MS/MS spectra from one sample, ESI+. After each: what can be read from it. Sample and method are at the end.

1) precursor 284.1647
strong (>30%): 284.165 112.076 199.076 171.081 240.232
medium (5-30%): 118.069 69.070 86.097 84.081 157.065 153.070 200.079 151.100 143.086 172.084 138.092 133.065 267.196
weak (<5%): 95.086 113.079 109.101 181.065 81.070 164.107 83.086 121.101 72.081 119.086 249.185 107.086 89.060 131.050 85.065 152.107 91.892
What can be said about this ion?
Ion C18H22NO2+, likely [M+H]+ of C18H21NO2; structure open. tR 4.4 min.
Peaks: m/z 69.070 C5H9+; m/z 81.070 C6H9+; m/z 84.081 C5H10N+; m/z 86.097 C5H12N+; m/z 95.086 C7H11+; m/z 109.101 C8H13+; m/z 112.076 C6H10NO+; m/z 133.065 C9H9O+; m/z 138.092 C8H12NO+; m/z 143.086 C11H11+; m/z 151.100 C9H13NO+•; m/z 153.070 C12H9+; m/z 157.065 C11H9O+; m/z 171.081 C12H11O+; m/z 181.065 C13H9O+; m/z 199.076 C13H11O2+ loss of C5H11N; m/z 284.165 C18H22NO2+ precursor
Chance of each structure for C18H21NO2 [M+H]+: O=C(C=CC=CC=Cc1ccc(O)cc1)N1CCCCC1 (in silico) 0.14; other 0.86

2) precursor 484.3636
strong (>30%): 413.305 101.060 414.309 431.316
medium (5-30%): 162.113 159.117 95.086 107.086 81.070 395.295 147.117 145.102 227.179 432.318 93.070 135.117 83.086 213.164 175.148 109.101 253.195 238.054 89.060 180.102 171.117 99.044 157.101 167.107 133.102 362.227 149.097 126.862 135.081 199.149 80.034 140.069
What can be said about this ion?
Composition C27H50NO6+; not identified further. Class: Steroids and steroid derivatives. tR 4.4 min.
Peaks: m/z 81.070 C6H9+; m/z 83.086 C6H11+; m/z 93.070 C7H9+; m/z 95.086 C7H11+; m/z 99.044 C5H7O2+; m/z 101.060 C5H9O2+; m/z 107.086 C8H11+; m/z 109.101 C8H13+; m/z 133.102 C10H13+; m/z 135.081 C9H11O+; m/z 135.117 C10H15+; m/z 145.102 C11H13+; m/z 147.117 C11H15+; m/z 149.097 C10H13O+; m/z 157.101 C12H13+; m/z 159.117 C12H15+; m/z 162.113 C7H16NO3+; m/z 167.107 C10H15O2+; m/z 171.117 C13H15+; m/z 175.148 C13H19+; m/z 180.102 C10H14NO2+; m/z 199.149 C15H19+; m/z 213.164 C16H21+; m/z 227.179 C17H23+; m/z 253.195 C19H25+; m/z 395.295 C27H39O2+ loss of H11NO4; m/z 413.305 C27H41O3+ loss of H9NO3; m/z 431.316 C27H43O4+ loss of 2 H2O + NH3

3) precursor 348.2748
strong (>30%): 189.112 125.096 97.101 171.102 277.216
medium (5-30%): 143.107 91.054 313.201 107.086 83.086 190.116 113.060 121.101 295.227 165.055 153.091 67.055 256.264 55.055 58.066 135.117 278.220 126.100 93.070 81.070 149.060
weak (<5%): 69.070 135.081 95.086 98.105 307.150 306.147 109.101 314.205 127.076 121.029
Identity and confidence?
Ion C18H38NO5+, likely [M+NH4]+ of C18H34O5; structure open. tR 4.4 min.
Peaks: m/z 55.055 C4H7+; m/z 67.055 C5H7+; m/z 69.070 C5H9+; m/z 81.070 C6H9+; m/z 83.086 C6H11+; m/z 91.054 C7H7+; m/z 93.070 C7H9+; m/z 95.086 C7H11+; m/z 97.101 C7H13+; m/z 107.086 C8H11+; m/z 113.060 C6H9O2+; m/z 121.101 C9H13+; m/z 125.096 C8H13O+; m/z 135.081 C9H11O+; m/z 135.117 C10H15+; m/z 143.107 C8H15O2+; m/z 149.060 C9H9O2+; m/z 153.091 C9H13O2+; m/z 171.102 C9H15O3+; m/z 189.112 C9H17O4+; m/z 256.264 C16H34NO+ loss of C2H4O4; m/z 277.216 C18H29O2+ loss of H9NO3; m/z 295.227 C18H31O3+ loss of 2 H2O + NH3

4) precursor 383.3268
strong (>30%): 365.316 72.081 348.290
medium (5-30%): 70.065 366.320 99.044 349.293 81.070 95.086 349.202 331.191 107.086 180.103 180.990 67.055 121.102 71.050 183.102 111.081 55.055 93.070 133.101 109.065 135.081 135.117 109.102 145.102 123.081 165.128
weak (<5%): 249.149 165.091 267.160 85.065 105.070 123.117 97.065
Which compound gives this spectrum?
Ion C22H43N2O3+, likely [M+H]+ of C22H42N2O3; structure open. tR 4.0 min.
Peaks: m/z 55.055 C4H7+; m/z 67.055 C5H7+; m/z 70.065 C4H8N+; m/z 71.050 C4H7O+; m/z 72.081 C4H10N+; m/z 81.070 C6H9+; m/z 85.065 C5H9O+; m/z 93.070 C7H9+; m/z 95.086 C7H11+; m/z 97.065 C6H9O+; m/z 99.044 C5H7O2+; m/z 105.070 C8H9+; m/z 107.086 C8H11+; m/z 109.065 C7H9O+; m/z 109.102 C8H13+; m/z 111.081 C7H11O+; m/z 121.102 C9H13+; m/z 123.081 C8H11O+; m/z 123.117 C9H15+; m/z 133.101 C10H13+; m/z 135.081 C9H11O+; m/z 135.117 C10H15+; m/z 145.102 C11H13+; m/z 165.091 C10H13O2+; m/z 165.128 C11H17O+; m/z 180.103 C10H14NO2+; m/z 183.102 C10H15O3+; m/z 348.290 C22H38NO2+ loss of H2O + NH3; m/z 365.316 C22H41N2O2+ loss of H2O

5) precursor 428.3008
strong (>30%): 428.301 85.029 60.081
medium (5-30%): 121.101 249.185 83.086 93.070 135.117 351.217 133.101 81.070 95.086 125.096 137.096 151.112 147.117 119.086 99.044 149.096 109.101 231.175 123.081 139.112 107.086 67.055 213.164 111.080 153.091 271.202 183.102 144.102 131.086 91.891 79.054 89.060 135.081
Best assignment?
Level 3: CAR 16:2;O2 | C23H41NO6 | [M+H]+. tR 4.1 min.
Peaks: m/z 60.081 C3H10N+; m/z 67.055 C5H7+; m/z 79.054 C6H7+; m/z 81.070 C6H9+; m/z 83.086 C6H11+; m/z 85.029 C4H5O2+; m/z 93.070 C7H9+; m/z 95.086 C7H11+; m/z 99.044 C5H7O2+; m/z 107.086 C8H11+; m/z 109.101 C8H13+; m/z 111.080 C7H11O+; m/z 119.086 C9H11+; m/z 121.101 C9H13+; m/z 123.081 C8H11O+; m/z 125.096 C8H13O+; m/z 131.086 C10H11+; m/z 133.101 C10H13+; m/z 135.081 C9H11O+; m/z 135.117 C10H15+; m/z 137.096 C9H13O+; m/z 139.112 C9H15O+; m/z 144.102 C7H14NO2+; m/z 147.117 C11H15+; m/z 149.096 C10H13O+; m/z 151.112 C10H15O+; m/z 153.091 C9H13O2+; m/z 183.102 C10H15O3+; m/z 213.164 C16H21+; m/z 231.175 C16H23O+; m/z 249.185 C16H25O2+; m/z 351.217 C20H31O5+ loss of C3H11NO; m/z 428.301 C23H42NO6+ precursor

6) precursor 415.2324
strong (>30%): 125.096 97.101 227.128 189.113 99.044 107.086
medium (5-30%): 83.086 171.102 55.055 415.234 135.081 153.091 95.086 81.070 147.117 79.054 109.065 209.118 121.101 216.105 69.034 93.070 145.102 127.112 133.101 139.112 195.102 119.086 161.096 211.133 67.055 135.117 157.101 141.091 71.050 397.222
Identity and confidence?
Composition C21H35O8+; not identified further. tR 4.1 min.
Peaks: m/z 55.055 C4H7+; m/z 67.055 C5H7+; m/z 69.034 C4H5O+; m/z 71.050 C4H7O+; m/z 79.054 C6H7+; m/z 81.070 C6H9+; m/z 83.086 C6H11+; m/z 93.070 C7H9+; m/z 95.086 C7H11+; m/z 97.101 C7H13+; m/z 99.044 C5H7O2+; m/z 107.086 C8H11+; m/z 109.065 C7H9O+; m/z 119.086 C9H11+; m/z 121.101 C9H13+; m/z 125.096 C8H13O+; m/z 127.112 C8H15O+; m/z 133.101 C10H13+; m/z 135.081 C9H11O+; m/z 135.117 C10H15+; m/z 139.112 C9H15O+; m/z 141.091 C8H13O2+; m/z 145.102 C11H13+; m/z 147.117 C11H15+; m/z 153.091 C9H13O2+; m/z 157.101 C12H13+; m/z 161.096 C11H13O+; m/z 171.102 C9H15O3+; m/z 189.113 C9H17O4+; m/z 195.102 C11H15O3+; m/z 209.118 C12H17O3+; m/z 211.133 C12H19O3+; m/z 227.128 C12H19O4+; m/z 397.222 C21H33O7+ loss of H2O; m/z 415.234 C21H35O8+ precursor

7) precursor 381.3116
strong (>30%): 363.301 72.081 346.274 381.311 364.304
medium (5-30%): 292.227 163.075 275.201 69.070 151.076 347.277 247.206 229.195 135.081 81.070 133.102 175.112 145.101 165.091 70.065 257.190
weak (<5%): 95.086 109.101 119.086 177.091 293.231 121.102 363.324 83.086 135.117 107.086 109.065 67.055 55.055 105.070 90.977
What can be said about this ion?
Ion C22H41N2O3+, likely [M+H]+ of C22H40N2O3; structure open. tR 4.2 min.
Peaks: m/z 69.070 C5H9+; m/z 70.065 C4H8N+; m/z 72.081 C4H10N+; m/z 81.070 C6H9+; m/z 95.086 C7H11+; m/z 109.101 C8H13+; m/z 119.086 C9H11+; m/z 121.102 C9H13+; m/z 133.102 C10H13+; m/z 135.081 C9H11O+; m/z 145.101 C11H13+; m/z 151.076 C9H11O2+; m/z 163.075 C10H11O2+; m/z 165.091 C10H13O2+; m/z 175.112 C12H15O+; m/z 177.091 C11H13O2+; m/z 247.206 C17H27O+; m/z 292.227 C18H30NO2+ loss of C4H11NO; m/z 346.274 C22H36NO2+ loss of H2O + NH3; m/z 363.301 C22H39N2O2+ loss of H2O; m/z 381.311 C22H41N2O3+ precursor

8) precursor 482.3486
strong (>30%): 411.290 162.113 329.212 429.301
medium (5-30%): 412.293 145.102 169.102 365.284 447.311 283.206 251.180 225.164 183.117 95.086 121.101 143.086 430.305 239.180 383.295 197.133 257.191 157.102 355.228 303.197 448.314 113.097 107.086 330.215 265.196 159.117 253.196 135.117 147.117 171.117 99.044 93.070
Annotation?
Composition C27H48NO6+; not identified further. Class: Steroids and steroid derivatives. tR 4.2 min.
Peaks: m/z 93.070 C7H9+; m/z 95.086 C7H11+; m/z 99.044 C5H7O2+; m/z 107.086 C8H11+; m/z 113.097 C7H13O+; m/z 121.101 C9H13+; m/z 135.117 C10H15+; m/z 143.086 C11H11+; m/z 145.102 C11H13+; m/z 147.117 C11H15+; m/z 157.102 C12H13+; m/z 159.117 C12H15+; m/z 162.113 C7H16NO3+; m/z 169.102 C13H13+; m/z 171.117 C13H15+; m/z 183.117 C14H15+; m/z 197.133 C15H17+; m/z 225.164 C17H21+; m/z 239.180 C18H23+; m/z 251.180 C19H23+; m/z 253.196 C19H25+; m/z 257.191 C18H25O+; m/z 265.196 C20H25+; m/z 365.284 C26H37O+; m/z 383.295 C26H39O2+ loss of CH9NO4; m/z 411.290 C27H39O3+ loss of H9NO3; m/z 429.301 C27H41O4+ loss of 2 H2O + NH3; m/z 447.311 C27H43O5+ loss of H2O + NH3

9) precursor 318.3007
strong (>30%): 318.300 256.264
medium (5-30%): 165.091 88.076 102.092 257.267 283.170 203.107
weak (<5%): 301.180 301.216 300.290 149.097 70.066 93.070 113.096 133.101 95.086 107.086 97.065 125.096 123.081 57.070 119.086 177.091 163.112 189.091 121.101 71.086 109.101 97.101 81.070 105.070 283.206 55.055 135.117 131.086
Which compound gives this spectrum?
Composition C18H40NO3+; not identified further. tR 4.4 min.
Peaks: m/z 57.070 C4H9+; m/z 70.066 C4H8N+; m/z 88.076 C4H10NO+; m/z 93.070 C7H9+; m/z 95.086 C7H11+; m/z 97.065 C6H9O+; m/z 102.092 C5H12NO+; m/z 107.086 C8H11+; m/z 113.096 C7H13O+; m/z 119.086 C9H11+; m/z 123.081 C8H11O+; m/z 125.096 C8H13O+; m/z 133.101 C10H13+; m/z 256.264 C16H34NO+ loss of C2H6O2; m/z 300.290 C18H38NO2+ loss of H2O; m/z 318.300 C18H40NO3+ precursor

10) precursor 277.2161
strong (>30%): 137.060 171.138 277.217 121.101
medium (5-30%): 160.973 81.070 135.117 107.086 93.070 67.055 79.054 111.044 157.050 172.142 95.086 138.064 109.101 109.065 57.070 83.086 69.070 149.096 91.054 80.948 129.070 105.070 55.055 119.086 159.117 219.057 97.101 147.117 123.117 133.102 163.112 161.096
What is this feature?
Composition C18H29O2+; not identified further. Class: Fatty Acyls. tR 4.4 min.
Peaks: m/z 55.055 C4H7+; m/z 57.070 C4H9+; m/z 67.055 C5H7+; m/z 69.070 C5H9+; m/z 79.054 C6H7+; m/z 81.070 C6H9+; m/z 83.086 C6H11+; m/z 91.054 C7H7+; m/z 93.070 C7H9+; m/z 95.086 C7H11+; m/z 97.101 C7H13+; m/z 105.070 C8H9+; m/z 107.086 C8H11+; m/z 109.065 C7H9O+; m/z 109.101 C8H13+; m/z 111.044 C6H7O2+; m/z 119.086 C9H11+; m/z 121.101 C9H13+; m/z 123.117 C9H15+; m/z 129.070 C10H9+; m/z 133.102 C10H13+; m/z 135.117 C10H15+; m/z 137.060 C8H9O2+; m/z 147.117 C11H15+; m/z 149.096 C10H13O+; m/z 159.117 C12H15+; m/z 161.096 C11H13O+; m/z 163.112 C11H15O+; m/z 171.138 C10H19O2+; m/z 277.217 C18H29O2+ precursor

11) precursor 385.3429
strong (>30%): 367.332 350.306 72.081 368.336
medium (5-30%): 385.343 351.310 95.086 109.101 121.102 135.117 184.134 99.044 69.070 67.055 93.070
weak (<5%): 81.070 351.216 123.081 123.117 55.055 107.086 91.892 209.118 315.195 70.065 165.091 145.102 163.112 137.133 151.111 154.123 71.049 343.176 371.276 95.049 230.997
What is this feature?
Ion C22H45N2O3+, likely [M+H]+ of C22H44N2O3; structure open. tR 4.2 min.
Peaks: m/z 55.055 C4H7+; m/z 67.055 C5H7+; m/z 69.070 C5H9+; m/z 72.081 C4H10N+; m/z 81.070 C6H9+; m/z 93.070 C7H9+; m/z 95.086 C7H11+; m/z 99.044 C5H7O2+; m/z 107.086 C8H11+; m/z 109.101 C8H13+; m/z 121.102 C9H13+; m/z 123.081 C8H11O+; m/z 123.117 C9H15+; m/z 135.117 C10H15+; m/z 184.134 C10H18NO2+; m/z 350.306 C22H40NO2+ loss of H2O + NH3; m/z 367.332 C22H43N2O2+ loss of H2O; m/z 385.343 C22H45N2O3+ precursor

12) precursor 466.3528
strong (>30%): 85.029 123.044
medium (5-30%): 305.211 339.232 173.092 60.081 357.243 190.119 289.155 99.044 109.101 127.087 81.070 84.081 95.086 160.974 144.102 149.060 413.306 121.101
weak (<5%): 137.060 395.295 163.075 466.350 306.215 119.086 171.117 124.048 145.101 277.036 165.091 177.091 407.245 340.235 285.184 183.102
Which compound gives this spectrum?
Lipid: CAR 20:3;O (C27H47NO5, [M+H]+). The places of the oxygens and of any double bond are not determined. tR 4.2 min.
Peaks: m/z 60.081 C3H10N+; m/z 81.070 C6H9+; m/z 84.081 C5H10N+; m/z 85.029 C4H5O2+; m/z 95.086 C7H11+; m/z 99.044 C5H7O2+; m/z 109.101 C8H13+; m/z 119.086 C9H11+; m/z 121.101 C9H13+; m/z 123.044 C7H7O2+; m/z 137.060 C8H9O2+; m/z 144.102 C7H14NO2+; m/z 149.060 C9H9O2+; m/z 163.075 C10H11O2+; m/z 171.117 C13H15+; m/z 305.211 C19H29O3+; m/z 395.295 C27H39O2+ loss of H9NO3; m/z 413.306 C27H41O3+ loss of 2 H2O + NH3; m/z 466.350 C27H48NO5+ precursor

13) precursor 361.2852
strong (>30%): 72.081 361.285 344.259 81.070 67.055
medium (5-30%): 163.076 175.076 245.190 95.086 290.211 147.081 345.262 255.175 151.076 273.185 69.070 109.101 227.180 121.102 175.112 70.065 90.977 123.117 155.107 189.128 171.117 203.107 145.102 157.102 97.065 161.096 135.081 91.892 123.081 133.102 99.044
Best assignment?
Composition C22H37N2O2+; not identified further. tR 4.0 min.
Peaks: m/z 67.055 C5H7+; m/z 69.070 C5H9+; m/z 70.065 C4H8N+; m/z 72.081 C4H10N+; m/z 81.070 C6H9+; m/z 95.086 C7H11+; m/z 97.065 C6H9O+; m/z 99.044 C5H7O2+; m/z 109.101 C8H13+; m/z 121.102 C9H13+; m/z 123.081 C8H11O+; m/z 123.117 C9H15+; m/z 133.102 C10H13+; m/z 135.081 C9H11O+; m/z 145.102 C11H13+; m/z 147.081 C10H11O+; m/z 151.076 C9H11O2+; m/z 155.107 C9H15O2+; m/z 157.102 C12H13+; m/z 161.096 C11H13O+; m/z 163.076 C10H11O2+; m/z 171.117 C13H15+; m/z 175.076 C11H11O2+; m/z 175.112 C12H15O+; m/z 189.128 C13H17O+; m/z 203.107 C13H15O2+; m/z 227.180 C17H23+; m/z 245.190 C17H25O+; m/z 273.185 C18H25O2+ loss of C4H12N2; m/z 290.211 C18H28NO2+ loss of C4H9N; m/z 344.259 C22H34NO2+ loss of NH3; m/z 361.285 C22H37N2O2+ precursor

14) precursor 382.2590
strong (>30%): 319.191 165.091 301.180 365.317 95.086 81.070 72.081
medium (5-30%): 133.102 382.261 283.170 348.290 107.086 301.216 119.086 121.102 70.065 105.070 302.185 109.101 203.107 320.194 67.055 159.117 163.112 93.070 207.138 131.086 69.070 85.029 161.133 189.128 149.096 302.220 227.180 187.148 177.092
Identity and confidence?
Composition C21H36NO5+; not identified further. Class: Benzopyrans. tR 4.3 min.
Peaks: m/z 67.055 C5H7+; m/z 69.070 C5H9+; m/z 81.070 C6H9+; m/z 85.029 C4H5O2+; m/z 93.070 C7H9+; m/z 95.086 C7H11+; m/z 105.070 C8H9+; m/z 107.086 C8H11+; m/z 109.101 C8H13+; m/z 119.086 C9H11+; m/z 121.102 C9H13+; m/z 131.086 C10H11+; m/z 133.102 C10H13+; m/z 149.096 C10H13O+; m/z 159.117 C12H15+; m/z 161.133 C12H17+; m/z 163.112 C11H15O+; m/z 165.091 C10H13O2+; m/z 177.092 C11H13O2+; m/z 187.148 C14H19+; m/z 189.128 C13H17O+; m/z 203.107 C13H15O2+; m/z 207.138 C13H19O2+; m/z 283.170 C19H23O2+ loss of C2H13NO3; m/z 301.180 C19H25O3+ loss of C2H11NO2; m/z 301.216 C20H29O2+ loss of CH7NO3; m/z 319.191 C19H27O4+ loss of C2H9NO; m/z 382.261 C21H36NO5+ precursor

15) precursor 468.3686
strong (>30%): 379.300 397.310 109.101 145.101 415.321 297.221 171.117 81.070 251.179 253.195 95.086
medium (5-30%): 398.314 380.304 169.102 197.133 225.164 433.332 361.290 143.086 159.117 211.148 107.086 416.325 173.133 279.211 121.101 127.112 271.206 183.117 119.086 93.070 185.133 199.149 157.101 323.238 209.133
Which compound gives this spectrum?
Ion C27H50NO5+, likely [M+NH4]+ of C27H46O5; structure open. Class: Steroids and steroid derivatives. tR 4.1 min.
Peaks: m/z 81.070 C6H9+; m/z 93.070 C7H9+; m/z 95.086 C7H11+; m/z 107.086 C8H11+; m/z 109.101 C8H13+; m/z 119.086 C9H11+; m/z 121.101 C9H13+; m/z 127.112 C8H15O+; m/z 143.086 C11H11+; m/z 145.101 C11H13+; m/z 157.101 C12H13+; m/z 159.117 C12H15+; m/z 169.102 C13H13+; m/z 171.117 C13H15+; m/z 173.133 C13H17+; m/z 183.117 C14H15+; m/z 185.133 C14H17+; m/z 197.133 C15H17+; m/z 199.149 C15H19+; m/z 209.133 C16H17+; m/z 211.148 C16H19+; m/z 225.164 C17H21+; m/z 251.179 C19H23+; m/z 253.195 C19H25+; m/z 379.300 C27H39O+ loss of H11NO4; m/z 397.310 C27H41O2+ loss of H9NO3; m/z 415.321 C27H43O3+ loss of 2 H2O + NH3; m/z 433.332 C27H45O4+ loss of H2O + NH3

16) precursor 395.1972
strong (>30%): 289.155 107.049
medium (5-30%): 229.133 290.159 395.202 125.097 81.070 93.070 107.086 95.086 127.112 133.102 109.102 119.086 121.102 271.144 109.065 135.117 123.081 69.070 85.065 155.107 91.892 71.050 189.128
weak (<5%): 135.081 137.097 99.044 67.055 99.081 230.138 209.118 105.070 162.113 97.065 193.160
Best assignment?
Ion C23H27N2O4+, likely [M+H]+ of C23H26N2O4; structure open. tR 4.1 min.
Peaks: m/z 67.055 C5H7+; m/z 69.070 C5H9+; m/z 71.050 C4H7O+; m/z 81.070 C6H9+; m/z 85.065 C5H9O+; m/z 93.070 C7H9+; m/z 95.086 C7H11+; m/z 99.044 C5H7O2+; m/z 99.081 C6H11O+; m/z 105.070 C8H9+; m/z 107.049 C7H7O+; m/z 107.086 C8H11+; m/z 109.065 C7H9O+; m/z 109.102 C8H13+; m/z 119.086 C9H11+; m/z 121.102 C9H13+; m/z 123.081 C8H11O+; m/z 125.097 C8H13O+; m/z 127.112 C8H15O+; m/z 133.102 C10H13+; m/z 135.081 C9H11O+; m/z 135.117 C10H15+; m/z 137.097 C9H13O+; m/z 155.107 C9H15O2+; m/z 162.113 C7H16NO3+; m/z 189.128 C13H17O+; m/z 209.118 C12H17O3+; m/z 229.133 C14H17N2O+; m/z 271.144 C16H19N2O2+; m/z 289.155 C16H21N2O3+

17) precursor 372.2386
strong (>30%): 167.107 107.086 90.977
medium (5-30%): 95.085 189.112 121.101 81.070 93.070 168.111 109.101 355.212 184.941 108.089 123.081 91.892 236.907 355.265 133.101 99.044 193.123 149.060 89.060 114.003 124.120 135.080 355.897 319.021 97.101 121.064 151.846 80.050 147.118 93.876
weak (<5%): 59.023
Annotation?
Ion C19H34NO6+, likely [M+NH4]+ of C19H30O6; structure open. tR 4.4 min.
Peaks: m/z 81.070 C6H9+; m/z 89.060 C4H9O2+; m/z 93.070 C7H9+; m/z 95.085 C7H11+; m/z 97.101 C7H13+; m/z 99.044 C5H7O2+; m/z 107.086 C8H11+; m/z 109.101 C8H13+; m/z 121.064 C8H9O+; m/z 121.101 C9H13+; m/z 123.081 C8H11O+; m/z 133.101 C10H13+; m/z 135.080 C9H11O+; m/z 147.118 C11H15+; m/z 149.060 C9H9O2+; m/z 167.107 C10H15O2+; m/z 189.112 C9H17O4+; m/z 193.123 C12H17O2+; m/z 355.212 C19H31O6+ loss of NH3

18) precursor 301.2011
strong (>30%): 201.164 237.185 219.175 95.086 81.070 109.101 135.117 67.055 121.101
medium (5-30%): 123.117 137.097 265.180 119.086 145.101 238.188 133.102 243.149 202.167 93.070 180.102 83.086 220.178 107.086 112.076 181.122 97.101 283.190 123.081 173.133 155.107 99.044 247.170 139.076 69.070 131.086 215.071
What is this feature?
Ion C16H29O5+, likely [M+H]+ of C16H28O5; structure open. tR 4.1 min.
Peaks: m/z 67.055 C5H7+; m/z 69.070 C5H9+; m/z 81.070 C6H9+; m/z 83.086 C6H11+; m/z 93.070 C7H9+; m/z 95.086 C7H11+; m/z 97.101 C7H13+; m/z 99.044 C5H7O2+; m/z 107.086 C8H11+; m/z 109.101 C8H13+; m/z 119.086 C9H11+; m/z 121.101 C9H13+; m/z 123.081 C8H11O+; m/z 123.117 C9H15+; m/z 131.086 C10H11+; m/z 133.102 C10H13+; m/z 135.117 C10H15+; m/z 137.097 C9H13O+; m/z 139.076 C8H11O2+; m/z 145.101 C11H13+; m/z 155.107 C9H15O2+; m/z 173.133 C13H17+; m/z 181.122 C11H17O2+; m/z 201.164 C15H21+; m/z 219.175 C15H23O+ loss of CH6O4; m/z 237.185 C15H25O2+ loss of CH2O2 + H2O; m/z 247.170 C16H23O2+ loss of 3 H2O; m/z 265.180 C16H25O3+ loss of 2 H2O; m/z 283.190 C16H27O4+ loss of H2O
Chance of each structure for C16H28O5 [M+H]+: O=C(O)CCCCCCCC(=O)CCCCCCC(=O)O (in silico) 0.11; other 0.89

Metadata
Species: Homo sapiens
MS platform: Q Exactive
Study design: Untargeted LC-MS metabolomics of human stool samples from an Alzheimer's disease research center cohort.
Run details: material: stool
Dataset: U19 Stanford ADRC Samples
Repository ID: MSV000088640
